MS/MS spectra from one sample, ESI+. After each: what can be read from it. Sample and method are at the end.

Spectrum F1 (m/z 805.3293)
611.2505 / 100 | 204.0658 / 44 (C11H10NO3+) | 399.1582 / 29 (C24H21N3O3+•) | 458.1712 / 28 (C26H24N3O5+) | 773.3022 / 25
172.0395 / 23 | 325.1184 / 21 (C18H17N2O4+) | 357.1451 / 20 (C19H21N2O5+) | 416.1600 / 19 (C21H24N2O7+•) | 398.1503 / 19 (C24H20N3O3+)
Formula C41H48N4O13, ion [M+H]+. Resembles Ep-PxB-5 (C=CC1=C(C)C(=Cc2[nH]c(C3c4[nH]c(Cc5[nH]c(C=O)c(C)c5CCOC5OC(CO)C(O)C(O)C5O)c(C)c4C(=O)C3C(=O)OC)c(CCC(=O)O)c2C)NC1=O) but not peak for peak; possibly an isomer. Energy setting: 27.5.

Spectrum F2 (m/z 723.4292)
723.4293 / 100 (C37H64NaO12+ (precursor)) | 467.1896 / 9 (C21H32NaO10+) | 249.1101 / 7 (C12H18NaO4+) | 497.3091 / 5 (C25H46NaO8+) | 163.1117 / 4 (C11H15O+)
95.0862 / 4 (C7H11+) | 85.0291 / 4 (C4H5O2+) | 61.0293 / 3 (C2H5O2+) | 97.0291 / 3 (C5H5O2+) | 57.0708 / 3 (C4H9+)
C37H64NaO12+; most likely C37H64O12 as [M+Na]+. No structure assigned. Confidence 0.95. Energy setting: 27.5.

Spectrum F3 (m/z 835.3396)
317.1499 / 100 (C17H21N2O4+) | 204.0658 / 77 (C11H10NO3+) | 172.0395 / 43 (C10H6NO2+) | 357.1451 / 23 (C19H21N2O5+) | 325.1185 / 12 (C18H17N2O4+)
641.2609 / 12 | 190.0501 / 11 (C10H8NO3+) | 242.1053 / 10 (C14H14N2O2+•) | 257.1285 / 9 (C15H17N2O2+) | 487.1717 / 8 (C24H27N2O9+)
C42H51N4O14+; most likely C42H50N4O14 as [M+H]+. No structure assigned. Class: Tetrapyrroles and derivatives. Confidence 0.91. Energy setting: 27.5.

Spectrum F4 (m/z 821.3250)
303.1342 / 100 (C16H19N2O4+) | 243.1131 / 96 (C14H15N2O2+) | 285.1236 / 83 (C16H17N2O3+) | 204.0658 / 49 (C11H10NO3+) | 172.0396 / 35 (C10H6NO2+)
198.0915 / 22 (C13H12NO+) | 215.1182 / 19 (C13H15N2O+) | 166.0867 / 12 (C9H12NO2+) | 627.2458 / 11 | 357.1449 / 10 (C19H21N2O5+)
C41H49N4O14+; most likely C41H48N4O14 as [M+H]+. No structure assigned. Confidence 0.95. Energy setting: 27.5.

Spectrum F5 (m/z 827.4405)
827.4401 / 100 (C40H68NaO16+ (precursor)) | 147.0443 / 17 (C9H7O2+) | 501.2318 / 12 (C22H38NaO11+) | 91.0550 / 7 (C7H7+) | 567.2783 / 7 (C27H44NaO11+)
79.0551 / 6 (C6H7+) | 81.0707 / 6 (C6H9+) | 61.0293 / 5 (C2H5O2+) | 119.0496 / 5 (C8H7O+) | 67.0551 / 5 (C5H7+)
C40H68NaO16+; most likely C40H68O16 as [M+Na]+. No structure assigned. Confidence 0.90. Energy setting: 27.5.

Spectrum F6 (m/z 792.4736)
81.0343 / 100 (C5H5O+) | 267.1591 / 82 (C15H23O4+) | 79.0550 / 79 (C6H7+) | 81.0706 / 77 (C6H9+) | 67.0551 / 76 (C5H7+)
91.0548 / 67 (C7H7+) | 461.2911 / 67 | 541.3530 / 55 | 105.0705 / 54 (C8H9+) | 93.0706 / 53 (C7H9+)
C39H70NO15+; most likely C39H66O15 as [M+NH4]+. No structure assigned. Confidence 0.93. Energy setting: 27.5.

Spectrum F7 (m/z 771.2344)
301.0707 / 100 (C16H13O6+) | 286.0473 / 32 (C15H10O6+•) | 463.1237 / 12 (C22H23O11+) | 258.0525 / 8 | 609.1826 / 4
302.0739 / 3 | 85.0291 / 2
C34H43O20+; most likely C34H42O20 as [M+H]+. No structure assigned. Class: Flavonoids. Confidence 0.94. Energy setting: 27.5.

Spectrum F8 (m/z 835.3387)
317.1497 / 100 (C17H21N2O4+) | 204.0657 / 83 (C11H10NO3+) | 172.0395 / 46 (C10H6NO2+) | 357.1446 / 22 (C19H21N2O5+) | 325.1187 / 14 (C18H17N2O4+)
641.2601 / 12 (C34H41O12+ (C8H10N4O2 lost)) | 242.1051 / 11 (C14H14N2O2+•) | 190.0498 / 10 (C10H8NO3+) | 257.1289 / 9 (C15H17N2O2+) | 144.0444 / 8 (C9H6NO+)
C42H51N4O14+; most likely C42H50N4O14 as [M+H]+. No structure assigned. Class: Tetrapyrroles and derivatives. Confidence 0.91. Energy setting: 27.5.

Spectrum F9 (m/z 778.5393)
184.0735 / 100 (C5H15NO4P+) | 86.0971 / 31 (C5H12N+) | 125.0001 / 23 (C2H6O4P+) | 60.0816 / 6 (C3H10N+) | 98.9848 / 5 (H4O4P+)
71.0738 / 4 | 104.1075 / 2
Fragments are those of a phosphatidylcholine. Mass fits PC 36:6, C44H76NO8P, as [M+H]+. Energy setting: 27.5.

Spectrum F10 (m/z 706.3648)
509.2749 / 100 (C27H41O9+ (C6H15NO6 lost)) | 299.1490 / 60 (C15H23O6+) | 211.1330 / 51 (C12H19O3+) | 81.0342 / 47 (C5H5O+) | 285.1697 / 37 (C15H25O5+)
91.0548 / 35 (C7H7+) | 133.1014 / 30 (C10H13+) | 193.1225 / 29 (C12H17O2+) | 81.0706 / 27 (C6H9+) | 105.0704 / 24 (C8H9+)
C33H56NO15+; most likely C33H52O15 as [M+NH4]+. No structure assigned. Confidence 0.98. Energy setting: 27.5.

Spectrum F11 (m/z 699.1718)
147.0443 / 100 (C9H7O2+) | 119.0496 / 31 (C8H7O+) | 91.0549 / 17 (C7H7+) | 553.1348 / 8 (C28H25O12+ (C9H6O2 lost)) | 311.0553 / 5 (C17H11O6+)
337.0348 / 3 | 433.0928 / 3 | 65.0395 / 2 | 153.0184 / 2 | 461.0866 / 2
Tentative composition C37H31O14+. Confidence 0.61. Energy setting: 27.5.

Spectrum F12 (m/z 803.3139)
641.2609 / 100 | 456.1559 / 43 (C26H22N3O5+) | 476.1821 / 39 (C26H26N3O6+) | 438.1453 / 31 (C26H20N3O4+) | 623.2499 / 25
609.2347 / 24 | 488.1822 / 19 (C27H26N3O6+) | 249.1025 / 15 (C16H13N2O+) | 166.0866 / 14 (C9H12NO2+) | 368.1403 / 12 (C23H18N3O2+)
C41H47N4O13+; most likely C41H46N4O13 as [M+H]+. No structure assigned. Class: Tetrapyrroles and derivatives. Confidence 0.99. Energy setting: 27.5.

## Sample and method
Organism listed for the study: Juncus setchuensis
MS platform: Q Exactive
Data set: Reference metabolome of Juncus setchuensis, several tissues, redundant spectra removed
